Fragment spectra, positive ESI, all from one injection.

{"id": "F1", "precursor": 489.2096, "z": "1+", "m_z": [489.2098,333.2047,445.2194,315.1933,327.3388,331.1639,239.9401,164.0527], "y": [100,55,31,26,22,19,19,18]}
No confident match or formula. Retention 832 s.

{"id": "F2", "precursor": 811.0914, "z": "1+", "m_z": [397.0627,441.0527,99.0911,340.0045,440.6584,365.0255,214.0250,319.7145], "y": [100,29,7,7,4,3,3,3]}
No annotation. Retention 842 s.

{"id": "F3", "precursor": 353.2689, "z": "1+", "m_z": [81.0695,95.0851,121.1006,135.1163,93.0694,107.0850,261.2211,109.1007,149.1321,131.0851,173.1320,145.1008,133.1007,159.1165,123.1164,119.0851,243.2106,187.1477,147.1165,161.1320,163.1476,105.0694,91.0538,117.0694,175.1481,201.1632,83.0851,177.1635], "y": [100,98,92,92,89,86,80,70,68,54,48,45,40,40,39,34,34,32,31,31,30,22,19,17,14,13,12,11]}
[M+H]+ of MG 18:3, C21H36O4. Estimated probability 0.92. Retention 844 s.
Peak assignments: m/z 81.0695 C6H9+; m/z 83.0851 C6H11+; m/z 91.0538 C7H7+; m/z 93.0694 C7H9+; m/z 95.0851 C7H11+; m/z 105.0694 C8H9+; m/z 107.0850 C8H11+; m/z 109.1007 C8H13+; m/z 117.0694 C9H9+; m/z 119.0851 C9H11+; m/z 121.1006 C9H13+; m/z 123.1164 C9H15+; m/z 131.0851 C10H11+; m/z 133.1007 C10H13+; m/z 135.1163 C10H15+; m/z 145.1008 C11H13+; m/z 147.1165 C11H15+; m/z 149.1321 C11H17+; m/z 159.1165 C12H15+; m/z 161.1320 C12H17+; m/z 163.1476 C12H19+; m/z 173.1320 C13H17+; m/z 175.1481 C13H19+; m/z 177.1635 C13H21+; m/z 187.1477 C14H19+; m/z 243.2106 C18H27+; m/z 261.2211 C18H29O+ loss of C3H8O3

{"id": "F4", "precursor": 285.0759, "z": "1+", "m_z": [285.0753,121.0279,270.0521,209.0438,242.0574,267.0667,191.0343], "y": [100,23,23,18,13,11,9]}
The ion is C16H13O5+. Estimated probability 1.00. Retention 845 s.
Candidates, with the chance of each: COc1cc(O)c2c(=O)oc(-c3ccc(O)cc3)cc2c1 as [M+H]+ (in silico) 0.10; COc1c(C)c(O)cc(C(=O)O)c1C(=O)c1ccccc1O as [M+H-H2O]+ 0.03; none of these 0.87
Peak assignments: m/z 121.0279 C7H5O2+; m/z 209.0438 C10H9O5+ loss of C6H4; m/z 242.0574 C14H10O4+•; m/z 270.0521 C15H10O5+•; m/z 285.0753 C16H13O5+ precursor

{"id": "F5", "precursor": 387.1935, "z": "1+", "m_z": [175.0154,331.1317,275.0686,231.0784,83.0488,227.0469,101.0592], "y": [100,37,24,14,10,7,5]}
No confident match or formula. Retention 851 s.

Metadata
Sample origin: Sorghum bicolor
Instrument: Orbitrap Fusion
Material: root
Method: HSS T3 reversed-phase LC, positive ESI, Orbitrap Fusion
Strain: accession PI56
Dataset: Sorghum Root Metabolomics
Keywords: Sorghum, root, plant
Accession: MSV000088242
